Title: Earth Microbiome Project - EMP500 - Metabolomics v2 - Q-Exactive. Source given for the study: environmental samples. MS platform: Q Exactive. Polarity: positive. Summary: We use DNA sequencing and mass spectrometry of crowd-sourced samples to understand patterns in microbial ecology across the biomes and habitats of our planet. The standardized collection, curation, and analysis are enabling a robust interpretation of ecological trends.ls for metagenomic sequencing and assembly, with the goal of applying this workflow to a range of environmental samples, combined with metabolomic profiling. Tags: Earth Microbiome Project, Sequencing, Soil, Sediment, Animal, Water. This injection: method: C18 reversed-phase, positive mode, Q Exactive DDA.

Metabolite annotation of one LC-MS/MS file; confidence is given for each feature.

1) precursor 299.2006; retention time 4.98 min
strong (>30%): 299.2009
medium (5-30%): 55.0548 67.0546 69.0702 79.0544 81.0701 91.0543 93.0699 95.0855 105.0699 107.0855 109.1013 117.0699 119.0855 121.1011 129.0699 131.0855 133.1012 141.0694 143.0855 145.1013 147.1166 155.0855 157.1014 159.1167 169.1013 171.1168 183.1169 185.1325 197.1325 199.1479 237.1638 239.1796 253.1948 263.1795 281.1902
Composition C20H27O2+; not identified further. Confidence 1.00.
Annotated peaks: 55.0548 C4H7+ | 67.0546 C5H7+ | 69.0702 C5H9+ | 79.0544 C6H7+ | 81.0701 C6H9+ | 91.0543 C7H7+ | 93.0699 C7H9+ | 95.0855 C7H11+ | 105.0699 C8H9+ (loss of C12H18O2) | 107.0855 C8H11+ (loss of C12H16O2) | 109.1013 C8H13+ (loss of C12H14O2) | 117.0699 C9H9+ (loss of C11H18O2) | 119.0855 C9H11+ (loss of C11H16O2) | 121.1011 C9H13+ (loss of C11H14O2) | 129.0699 C10H9+ (loss of C10H18O2) | 131.0855 C10H11+ (loss of C10H16O2) | 133.1012 C10H13+ (loss of C10H14O2) | 141.0694 C11H9+ (loss of C9H18O2) | 143.0855 C11H11+ (loss of C9H16O2) | 145.1013 C11H13+ (loss of C9H14O2) | 147.1166 C11H15+ (loss of C9H12O2) | 155.0855 C12H11+ (loss of C8H16O2) | 157.1014 C12H13+ (loss of C8H14O2) | 159.1167 C12H15+ (loss of C8H12O2) | 169.1013 C13H13+ (loss of C7H14O2) | 171.1168 C13H15+ (loss of C7H12O2) | 183.1169 C14H15+ (loss of C6H12O2) | 185.1325 C14H17+ (loss of C6H10O2) | 197.1325 C15H17+ (loss of C5H10O2) | 199.1479 C15H19+ (loss of C5H8O2) | 237.1638 C18H21+ (loss of C2H6O2) | 239.1796 C18H23+ (loss of C2H4O2) | 253.1948 C19H25+ (loss of CH2O2) | 263.1795 C20H23+ (loss of 2 H2O) | 281.1902 C20H25O+ (loss of H2O) | 299.2009 precursor

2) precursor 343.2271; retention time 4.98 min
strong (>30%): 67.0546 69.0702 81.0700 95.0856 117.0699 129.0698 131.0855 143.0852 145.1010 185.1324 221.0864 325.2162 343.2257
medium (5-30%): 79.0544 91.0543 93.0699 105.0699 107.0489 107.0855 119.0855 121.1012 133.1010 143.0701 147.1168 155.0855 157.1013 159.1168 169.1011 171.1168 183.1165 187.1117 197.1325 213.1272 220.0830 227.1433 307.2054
Composition C22H31O3+; not identified further. Confidence 1.00.
Annotated peaks: 67.0546 C5H7+ | 69.0702 C5H9+ | 79.0544 C6H7+ | 81.0700 C6H9+ | 91.0543 C7H7+ | 93.0699 C7H9+ | 95.0856 C7H11+ | 105.0699 C8H9+ | 107.0489 C7H7O+ | 107.0855 C8H11+ | 117.0699 C9H9+ | 119.0855 C9H11+ | 121.1012 C9H13+ | 129.0698 C10H9+ | 131.0855 C10H11+ | 133.1010 C10H13+ | 143.0701 C7H11O3+ | 143.0852 C11H11+ | 145.1010 C11H13+ (loss of C11H18O3) | 147.1168 C11H15+ (loss of C11H16O3) | 155.0855 C12H11+ (loss of C10H20O3) | 157.1013 C12H13+ (loss of C10H18O3) | 159.1168 C12H15+ (loss of C10H16O3) | 169.1011 C13H13+ (loss of C9H18O3) | 171.1168 C13H15+ (loss of C9H16O3) | 183.1165 C14H15+ (loss of C8H16O3) | 185.1324 C14H17+ (loss of C8H14O3) | 187.1117 C13H15O+ (loss of C9H16O2) | 197.1325 C15H17+ (loss of C7H14O3) | 213.1272 C15H17O+ (loss of C7H14O2) | 227.1433 C16H19O+ (loss of C6H12O2) | 307.2054 C22H27O+ (loss of 2 H2O) | 325.2162 C22H29O2+ (loss of H2O) | 343.2257 precursor

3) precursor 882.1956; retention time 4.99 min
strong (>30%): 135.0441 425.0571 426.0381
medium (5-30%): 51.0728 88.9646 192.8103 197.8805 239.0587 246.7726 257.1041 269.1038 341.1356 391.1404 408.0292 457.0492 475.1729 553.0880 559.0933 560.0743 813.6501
No confident match or formula.

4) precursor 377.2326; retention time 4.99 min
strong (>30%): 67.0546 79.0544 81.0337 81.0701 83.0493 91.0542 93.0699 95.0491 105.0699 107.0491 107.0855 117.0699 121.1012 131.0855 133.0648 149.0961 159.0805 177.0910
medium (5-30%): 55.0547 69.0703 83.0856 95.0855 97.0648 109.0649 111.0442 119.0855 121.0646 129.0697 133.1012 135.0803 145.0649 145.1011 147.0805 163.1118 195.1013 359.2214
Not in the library, but it fragments like Corticosterone (CC12CCC(=O)C=C1CCC1C2C(O)CC2(C)C(C(=O)CO)CCC12) offset by +30.0106 = +CH2O. Likely C22H32O5, observed as [M+H]+. Treat the relationship as a lead only.
Annotated peaks: 55.0547 C4H7+ | 67.0546 C5H7+ | 69.0703 C5H9+ | 79.0544 C6H7+ | 81.0701 C6H9+ | 83.0493 C5H7O+ | 91.0542 C7H7+ | 93.0699 C7H9+ | 95.0491 C6H7O+ | 95.0855 C7H11+ | 97.0648 C6H9O+ | 105.0699 C8H9+ | 107.0491 C7H7O+ | 107.0855 C8H11+ | 109.0649 C7H9O+ | 117.0699 C9H9+ | 119.0855 C9H11+ | 121.0646 C8H9O+ | 121.1012 C9H13+ | 129.0697 C10H9+ | 131.0855 C10H11+ | 133.1012 C10H13+ | 135.0803 C9H11O+ | 145.0649 C10H9O+ | 145.1011 C11H13+ | 147.0805 C10H11O+ | 149.0961 C10H13O+ | 159.0805 C11H11O+ | 163.1118 C11H15O+ | 177.0910 C11H13O2+

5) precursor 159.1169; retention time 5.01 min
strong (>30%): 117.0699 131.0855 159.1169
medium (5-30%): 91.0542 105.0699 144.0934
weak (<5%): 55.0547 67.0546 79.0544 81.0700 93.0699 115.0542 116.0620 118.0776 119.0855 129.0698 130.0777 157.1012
Composition C12H15+; not identified further. Confidence 1.00.
Annotated peaks: 67.0546 C5H7+ (loss of C7H8) | 79.0544 C6H7+ (loss of C6H8) | 81.0700 C6H9+ (loss of C6H6) | 91.0542 C7H7+ (loss of C5H8) | 93.0699 C7H9+ (loss of C5H6) | 105.0699 C8H9+ (loss of C4H6) | 117.0699 C9H9+ (loss of C3H6) | 129.0698 C10H9+ (loss of C2H6) | 131.0855 C10H11+ (loss of C2H4) | 159.1169 precursor

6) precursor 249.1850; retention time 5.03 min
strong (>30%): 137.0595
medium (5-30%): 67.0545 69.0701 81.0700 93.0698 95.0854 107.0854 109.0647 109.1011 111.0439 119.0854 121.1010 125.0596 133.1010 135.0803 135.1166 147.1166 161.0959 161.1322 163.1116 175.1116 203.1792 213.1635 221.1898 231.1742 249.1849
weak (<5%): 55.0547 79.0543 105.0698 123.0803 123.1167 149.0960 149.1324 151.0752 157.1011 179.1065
Composition C16H25O2+; not identified further. Confidence 0.99.
Annotated peaks: 55.0547 C4H7+ (loss of C12H18O2) | 67.0545 C5H7+ (loss of C11H18O2) | 69.0701 C5H9+ (loss of C11H16O2) | 79.0543 C6H7+ (loss of C10H18O2) | 81.0700 C6H9+ (loss of C10H16O2) | 93.0698 C7H9+ (loss of C9H16O2) | 95.0854 C7H11+ (loss of C9H14O2) | 107.0854 C8H11+ (loss of C8H14O2) | 109.0647 C7H9O+ (loss of C9H16O) | 109.1011 C8H13+ (loss of C8H12O2) | 111.0439 C6H7O2+ (loss of C10H18) | 119.0854 C9H11+ (loss of C7H14O2) | 121.1010 C9H13+ (loss of C7H12O2) | 123.1167 C9H15+ (loss of C7H10O2) | 125.0596 C7H9O2+ (loss of C9H16) | 133.1010 C10H13+ (loss of C6H12O2) | 135.0803 C9H11O+ (loss of C7H14O) | 135.1166 C10H15+ (loss of C6H10O2) | 137.0595 C8H9O2+ (loss of C8H16) | 147.1166 C11H15+ (loss of C5H10O2) | 149.0960 C10H13O+ (loss of C6H12O) | 151.0752 C9H11O2+ (loss of C7H14) | 161.0959 C11H13O+ (loss of C5H12O) | 161.1322 C12H17+ (loss of C4H8O2) | 163.1116 C11H15O+ (loss of C5H10O) | 175.1116 C12H15O+ (loss of C4H10O) | 203.1792 C15H23+ (loss of CH2O2) | 213.1635 C16H21+ (loss of 2 H2O) | 221.1898 C15H25O+ (loss of CO) | 231.1742 C16H23O+ (loss of H2O) | 249.1849 precursor

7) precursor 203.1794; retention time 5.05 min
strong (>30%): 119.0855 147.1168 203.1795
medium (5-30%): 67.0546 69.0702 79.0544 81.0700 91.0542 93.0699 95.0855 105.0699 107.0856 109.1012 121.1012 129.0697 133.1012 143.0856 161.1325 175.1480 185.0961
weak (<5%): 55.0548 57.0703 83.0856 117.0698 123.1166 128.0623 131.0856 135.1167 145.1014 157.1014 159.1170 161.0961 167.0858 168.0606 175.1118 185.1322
Composition C15H23+; not identified further. Confidence 1.00.
Annotated peaks: 55.0548 C4H7+ (loss of C11H16) | 57.0703 C4H9+ (loss of C11H14) | 67.0546 C5H7+ (loss of C10H16) | 69.0702 C5H9+ (loss of C10H14) | 79.0544 C6H7+ (loss of C9H16) | 81.0700 C6H9+ (loss of C9H14) | 83.0856 C6H11+ (loss of C9H12) | 91.0542 C7H7+ (loss of C8H16) | 93.0699 C7H9+ (loss of C8H14) | 95.0855 C7H11+ (loss of C8H12) | 105.0699 C8H9+ (loss of C7H14) | 107.0856 C8H11+ (loss of C7H12) | 109.1012 C8H13+ (loss of C7H10) | 117.0698 C9H9+ (loss of C6H14) | 119.0855 C9H11+ (loss of C6H12) | 121.1012 C9H13+ (loss of C6H10) | 123.1166 C9H15+ (loss of C6H8) | 131.0856 C10H11+ (loss of C5H12) | 133.1012 C10H13+ (loss of C5H10) | 135.1167 C10H15+ (loss of C5H8) | 145.1014 C11H13+ (loss of C4H10) | 147.1168 C11H15+ (loss of C4H8) | 159.1170 C12H15+ (loss of C3H8) | 161.1325 C12H17+ (loss of C3H6) | 175.1480 C13H19+ (loss of C2H4) | 203.1795 precursor

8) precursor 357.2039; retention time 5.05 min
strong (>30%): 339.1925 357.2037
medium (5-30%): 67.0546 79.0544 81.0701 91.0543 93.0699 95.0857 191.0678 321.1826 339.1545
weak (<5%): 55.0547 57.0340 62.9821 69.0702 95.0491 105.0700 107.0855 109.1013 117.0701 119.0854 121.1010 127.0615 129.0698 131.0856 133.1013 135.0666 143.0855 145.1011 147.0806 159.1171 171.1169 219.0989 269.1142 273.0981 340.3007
Composition C20H30NaO4+; not identified further. Another ion of the same compound would help confirm this. Confidence 0.91.
Annotated peaks: 67.0546 C5H7+ | 79.0544 C6H7+ | 81.0701 C6H9+ | 91.0543 C7H7+ | 93.0699 C7H9+ | 95.0857 C7H11+ | 131.0856 C10H11+ | 191.0678 C9H12NaO3+ (loss of C11H18O) | 339.1925 C20H28NaO3+ (loss of H2O) | 357.2037 precursor

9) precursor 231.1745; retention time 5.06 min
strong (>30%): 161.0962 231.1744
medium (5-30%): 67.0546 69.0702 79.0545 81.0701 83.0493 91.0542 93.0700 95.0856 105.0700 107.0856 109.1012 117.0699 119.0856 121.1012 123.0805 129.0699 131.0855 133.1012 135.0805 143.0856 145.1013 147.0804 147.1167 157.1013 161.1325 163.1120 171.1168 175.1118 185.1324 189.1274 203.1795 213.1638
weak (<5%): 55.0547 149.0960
Composition C16H23O+; not identified further. Confidence 1.00.
Annotated peaks: 55.0547 C4H7+ (loss of C12H16O) | 67.0546 C5H7+ (loss of C11H16O) | 69.0702 C5H9+ (loss of C11H14O) | 79.0545 C6H7+ (loss of C10H16O) | 81.0701 C6H9+ (loss of C10H14O) | 83.0493 C5H7O+ (loss of C11H16) | 91.0542 C7H7+ (loss of C9H16O) | 93.0700 C7H9+ (loss of C9H14O) | 95.0856 C7H11+ (loss of C9H12O) | 105.0700 C8H9+ (loss of C8H14O) | 107.0856 C8H11+ (loss of C8H12O) | 109.1012 C8H13+ (loss of C8H10O) | 117.0699 C9H9+ (loss of C7H14O) | 119.0856 C9H11+ (loss of C7H12O) | 121.1012 C9H13+ (loss of C7H10O) | 123.0805 C8H11O+ (loss of C8H12) | 129.0699 C10H9+ (loss of C6H14O) | 131.0855 C10H11+ (loss of C6H12O) | 133.1012 C10H13+ (loss of C6H10O) | 135.0805 C9H11O+ (loss of C7H12) | 143.0856 C11H11+ (loss of C5H12O) | 145.1013 C11H13+ (loss of C5H10O) | 147.0804 C10H11O+ (loss of C6H12) | 147.1167 C11H15+ (loss of C5H8O) | 149.0960 C10H13O+ (loss of C6H10) | 157.1013 C12H13+ (loss of C4H10O) | 161.0962 C11H13O+ (loss of C5H10) | 161.1325 C12H17+ (loss of C4H6O) | 163.1120 C11H15O+ (loss of C5H8) | 171.1168 C13H15+ (loss of C3H8O) | 175.1118 C12H15O+ (loss of C4H8) | 185.1324 C14H17+ (loss of C2H6O) | 189.1274 C13H17O+ (loss of C3H6) | 203.1795 C15H23+ (loss of CO) | 213.1638 C16H21+ (loss of H2O) | 231.1744 precursor

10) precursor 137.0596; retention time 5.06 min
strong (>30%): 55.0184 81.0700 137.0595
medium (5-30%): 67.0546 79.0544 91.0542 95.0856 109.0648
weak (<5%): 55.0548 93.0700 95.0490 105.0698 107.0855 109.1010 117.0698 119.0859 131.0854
Composition C8H9O2+; not identified further. Confidence 1.00.
Annotated peaks: 55.0184 C3H3O+ (loss of C5H6O) | 67.0546 C5H7+ (loss of C3H2O2) | 79.0544 C6H7+ (loss of C2H2O2) | 81.0700 C6H9+ (loss of C2O2) | 91.0542 C7H7+ (loss of CH2O2) | 109.0648 C7H9O+ (loss of CO) | 137.0595 precursor

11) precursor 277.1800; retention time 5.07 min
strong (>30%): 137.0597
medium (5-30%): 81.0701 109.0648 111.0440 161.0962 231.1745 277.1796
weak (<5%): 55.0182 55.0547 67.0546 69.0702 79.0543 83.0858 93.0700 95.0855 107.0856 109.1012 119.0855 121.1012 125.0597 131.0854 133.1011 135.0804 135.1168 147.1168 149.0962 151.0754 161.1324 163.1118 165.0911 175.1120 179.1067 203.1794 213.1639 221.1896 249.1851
Composition C17H25O3+; not identified further. Confidence 1.00.
Annotated peaks: 81.0701 C6H9+ (loss of C11H16O3) | 109.0648 C7H9O+ (loss of C10H16O2) | 111.0440 C6H7O2+ (loss of C11H18O) | 135.1168 C10H15+ (loss of C7H10O3) | 137.0597 C8H9O2+ (loss of C9H16O) | 147.1168 C11H15+ (loss of C6H10O3) | 161.0962 C11H13O+ (loss of C6H12O2) | 203.1794 C15H23+ (loss of C2H2O3) | 231.1745 C16H23O+ (loss of CH2O2) | 277.1796 precursor

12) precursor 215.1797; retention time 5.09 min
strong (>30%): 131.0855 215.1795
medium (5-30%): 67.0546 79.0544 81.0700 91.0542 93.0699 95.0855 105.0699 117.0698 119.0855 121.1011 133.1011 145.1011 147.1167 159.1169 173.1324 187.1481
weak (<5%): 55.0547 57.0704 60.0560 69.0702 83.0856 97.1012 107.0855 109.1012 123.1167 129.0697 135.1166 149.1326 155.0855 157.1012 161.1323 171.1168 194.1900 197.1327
Composition C16H23+; not identified further. Confidence 1.00.
Annotated peaks: 55.0547 C4H7+ (loss of C12H16) | 57.0704 C4H9+ (loss of C12H14) | 67.0546 C5H7+ (loss of C11H16) | 69.0702 C5H9+ (loss of C11H14) | 79.0544 C6H7+ (loss of C10H16) | 81.0700 C6H9+ (loss of C10H14) | 91.0542 C7H7+ (loss of C9H16) | 93.0699 C7H9+ (loss of C9H14) | 95.0855 C7H11+ (loss of C9H12) | 105.0699 C8H9+ (loss of C8H14) | 107.0855 C8H11+ (loss of C8H12) | 109.1012 C8H13+ (loss of C8H10) | 117.0698 C9H9+ (loss of C7H14) | 119.0855 C9H11+ (loss of C7H12) | 121.1011 C9H13+ (loss of C7H10) | 123.1167 C9H15+ (loss of C7H8) | 129.0697 C10H9+ (loss of C6H14) | 131.0855 C10H11+ (loss of C6H12) | 133.1011 C10H13+ (loss of C6H10) | 135.1166 C10H15+ (loss of C6H8) | 145.1011 C11H13+ (loss of C5H10) | 147.1167 C11H15+ (loss of C5H8) | 149.1326 C11H17+ (loss of C5H6) | 157.1012 C12H13+ (loss of C4H10) | 159.1169 C12H15+ (loss of C4H8) | 161.1323 C12H17+ (loss of C4H6) | 171.1168 C13H15+ (loss of C3H8) | 173.1324 C13H17+ (loss of C3H6) | 187.1481 C14H19+ (loss of C2H4) | 215.1795 precursor

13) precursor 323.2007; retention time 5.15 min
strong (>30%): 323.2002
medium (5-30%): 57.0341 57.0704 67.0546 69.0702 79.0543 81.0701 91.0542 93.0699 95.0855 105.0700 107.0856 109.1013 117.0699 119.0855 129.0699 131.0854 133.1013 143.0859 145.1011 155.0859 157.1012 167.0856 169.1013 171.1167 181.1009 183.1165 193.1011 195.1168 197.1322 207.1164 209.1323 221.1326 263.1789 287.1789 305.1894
Composition C22H27O2+; not identified further. Confidence 0.99.
Annotated peaks: 57.0341 C3H5O+ | 57.0704 C4H9+ | 67.0546 C5H7+ | 69.0702 C5H9+ | 79.0543 C6H7+ | 81.0701 C6H9+ | 91.0542 C7H7+ | 93.0699 C7H9+ | 95.0855 C7H11+ | 105.0700 C8H9+ | 107.0856 C8H11+ | 109.1013 C8H13+ | 117.0699 C9H9+ | 119.0855 C9H11+ | 129.0699 C10H9+ (loss of C12H18O2) | 131.0854 C10H11+ (loss of C12H16O2) | 133.1013 C10H13+ (loss of C12H14O2) | 143.0859 C11H11+ (loss of C11H16O2) | 145.1011 C11H13+ (loss of C11H14O2) | 155.0859 C12H11+ (loss of C10H16O2) | 157.1012 C12H13+ (loss of C10H14O2) | 167.0856 C13H11+ (loss of C9H16O2) | 169.1013 C13H13+ (loss of C9H14O2) | 171.1167 C13H15+ (loss of C9H12O2) | 181.1009 C14H13+ (loss of C8H14O2) | 183.1165 C14H15+ (loss of C8H12O2) | 193.1011 C15H13+ (loss of C7H14O2) | 195.1168 C15H15+ (loss of C7H12O2) | 197.1322 C15H17+ (loss of C7H10O2) | 207.1164 C16H15+ (loss of C6H12O2) | 209.1323 C16H17+ (loss of C6H10O2) | 221.1326 C17H17+ (loss of C5H10O2) | 263.1789 C20H23+ (loss of C2H4O2) | 287.1789 C22H23+ (loss of 2 H2O) | 305.1894 C22H25O+ (loss of H2O) | 323.2002 precursor

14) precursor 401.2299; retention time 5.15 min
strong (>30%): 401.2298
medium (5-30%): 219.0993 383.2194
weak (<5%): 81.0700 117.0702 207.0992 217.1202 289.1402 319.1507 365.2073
Likely formula C22H34O5 ([M+Na]+, ion C22H34NaO5+). Confidence 0.97.
Annotated peaks: 207.0992 C10H16NaO3+ (loss of C12H18O2) | 219.0993 C11H16NaO3+ (loss of C11H18O2) | 383.2194 C22H32NaO4+ (loss of H2O) | 401.2298 precursor
Ranked candidates for C22H34O5 [M+Na]+: CCC=CCC1C(=O)CC(O)C1C=CC(O)CC=CCCCCCC(=O)O (in silico), p=0.11 | CCC1(C(O)CC=CC2C(O)CC(=O)C2CC=CCCCC(=O)O)CCC1, p=0.07 | C=CC(O)(CC=CC1C(O)CC(=O)C1CC=CCCCC(=O)O)CCCC, p=0.07 | none of these, p=0.75

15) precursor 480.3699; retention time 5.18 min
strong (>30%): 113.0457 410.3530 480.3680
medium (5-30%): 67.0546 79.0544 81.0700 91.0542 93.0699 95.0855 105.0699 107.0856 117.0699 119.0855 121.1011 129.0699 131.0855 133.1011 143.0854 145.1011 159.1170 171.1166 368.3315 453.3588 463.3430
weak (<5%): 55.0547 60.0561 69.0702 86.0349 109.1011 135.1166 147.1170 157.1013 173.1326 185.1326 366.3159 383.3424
Likely formula C29H45N5O ([M+H]+, ion C29H46N5O+). Confidence 0.82.
Annotated peaks: 55.0547 C4H7+ | 67.0546 C5H7+ | 79.0544 C6H7+ | 81.0700 C6H9+ | 91.0542 C7H7+ | 93.0699 C7H9+ | 95.0855 C7H11+ | 105.0699 C8H9+ | 107.0856 C8H11+ | 117.0699 C9H9+ | 119.0855 C9H11+ | 121.1011 C9H13+ | 129.0699 C10H9+ | 131.0855 C10H11+ | 133.1011 C10H13+ | 143.0854 C11H11+ | 145.1011 C11H13+ | 157.1013 C12H13+ | 159.1170 C12H15+ | 171.1166 C13H15+ | 368.3315 C26H42N+ (loss of C3H4N4O) | 383.3424 C26H43N2+ (loss of C3H3N3O) | 410.3530 C27H44N3+ (loss of C2H2N2O) | 453.3588 C28H45N4O+ (loss of HCN) | 463.3430 C29H43N4O+ (loss of NH3) | 480.3680 precursor

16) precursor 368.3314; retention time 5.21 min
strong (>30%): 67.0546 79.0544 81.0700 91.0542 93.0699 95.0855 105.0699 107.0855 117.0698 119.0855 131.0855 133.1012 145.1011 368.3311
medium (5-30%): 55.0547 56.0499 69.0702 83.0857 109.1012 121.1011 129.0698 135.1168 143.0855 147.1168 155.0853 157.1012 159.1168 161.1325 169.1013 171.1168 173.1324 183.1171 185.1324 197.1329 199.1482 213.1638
Tentative composition C26H42N+. Confidence 0.68.
Annotated peaks: 55.0547 C4H7+ | 56.0499 C3H6N+ | 67.0546 C5H7+ | 69.0702 C5H9+ | 79.0544 C6H7+ | 81.0700 C6H9+ | 83.0857 C6H11+ | 91.0542 C7H7+ | 93.0699 C7H9+ | 95.0855 C7H11+ | 105.0699 C8H9+ | 107.0855 C8H11+ | 109.1012 C8H13+ | 117.0698 C9H9+ | 119.0855 C9H11+ | 121.1011 C9H13+ | 129.0698 C10H9+ | 131.0855 C10H11+ | 133.1012 C10H13+ | 135.1168 C10H15+ | 143.0855 C11H11+ | 145.1011 C11H13+ | 147.1168 C11H15+ | 155.0853 C12H11+ | 157.1012 C12H13+ | 159.1168 C12H15+ | 161.1325 C12H17+ | 169.1013 C13H13+ (loss of C13H29N) | 171.1168 C13H15+ (loss of C13H27N) | 173.1324 C13H17+ (loss of C13H25N) | 183.1171 C14H15+ (loss of C12H27N) | 185.1324 C14H17+ (loss of C12H25N) | 197.1329 C15H17+ (loss of C11H25N) | 199.1482 C15H19+ (loss of C11H23N) | 213.1638 C16H21+ (loss of C10H21N) | 368.3311 precursor

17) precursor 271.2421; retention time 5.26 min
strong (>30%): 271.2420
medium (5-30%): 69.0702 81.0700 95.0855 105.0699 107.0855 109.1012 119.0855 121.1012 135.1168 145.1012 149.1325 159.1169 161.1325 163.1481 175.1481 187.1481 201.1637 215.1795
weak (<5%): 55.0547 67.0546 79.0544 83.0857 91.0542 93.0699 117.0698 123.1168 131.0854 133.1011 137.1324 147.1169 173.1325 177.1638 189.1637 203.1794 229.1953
Composition C20H31+; not identified further. Confidence 1.00.
Annotated peaks: 55.0547 C4H7+ | 67.0546 C5H7+ | 69.0702 C5H9+ | 79.0544 C6H7+ (loss of C14H24) | 81.0700 C6H9+ (loss of C14H22) | 83.0857 C6H11+ (loss of C14H20) | 91.0542 C7H7+ (loss of C13H24) | 93.0699 C7H9+ (loss of C13H22) | 95.0855 C7H11+ (loss of C13H20) | 105.0699 C8H9+ (loss of C12H22) | 107.0855 C8H11+ (loss of C12H20) | 109.1012 C8H13+ (loss of C12H18) | 117.0698 C9H9+ (loss of C11H22) | 119.0855 C9H11+ (loss of C11H20) | 121.1012 C9H13+ (loss of C11H18) | 123.1168 C9H15+ (loss of C11H16) | 131.0854 C10H11+ (loss of C10H20) | 133.1011 C10H13+ (loss of C10H18) | 135.1168 C10H15+ (loss of C10H16) | 137.1324 C10H17+ (loss of C10H14) | 145.1012 C11H13+ (loss of C9H18) | 147.1169 C11H15+ (loss of C9H16) | 149.1325 C11H17+ (loss of C9H14) | 159.1169 C12H15+ (loss of C8H16) | 161.1325 C12H17+ (loss of C8H14) | 163.1481 C12H19+ (loss of C8H12) | 173.1325 C13H17+ (loss of C7H14) | 175.1481 C13H19+ (loss of C7H12) | 177.1638 C13H21+ (loss of C7H10) | 187.1481 C14H19+ (loss of C6H12) | 189.1637 C14H21+ (loss of C6H10) | 201.1637 C15H21+ (loss of C5H10) | 203.1794 C15H23+ (loss of C5H8) | 215.1795 C16H23+ (loss of C4H8) | 229.1953 C17H25+ (loss of C3H6) | 271.2420 precursor

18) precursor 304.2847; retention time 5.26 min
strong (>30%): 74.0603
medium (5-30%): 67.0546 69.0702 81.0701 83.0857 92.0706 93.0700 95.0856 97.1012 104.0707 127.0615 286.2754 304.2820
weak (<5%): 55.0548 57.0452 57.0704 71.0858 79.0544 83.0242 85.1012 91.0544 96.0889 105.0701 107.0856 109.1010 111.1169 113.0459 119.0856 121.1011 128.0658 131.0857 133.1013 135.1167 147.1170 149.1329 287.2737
Composition C17H38NO3+; not identified further. Confidence 0.99.
Annotated peaks: 55.0548 C4H7+ | 57.0704 C4H9+ | 67.0546 C5H7+ | 69.0702 C5H9+ | 74.0603 C3H8NO+ | 79.0544 C6H7+ | 81.0701 C6H9+ | 83.0857 C6H11+ | 92.0706 C3H10NO2+ | 93.0700 C7H9+ | 95.0856 C7H11+ | 97.1012 C7H13+ | 104.0707 C4H10NO2+ | 304.2820 precursor
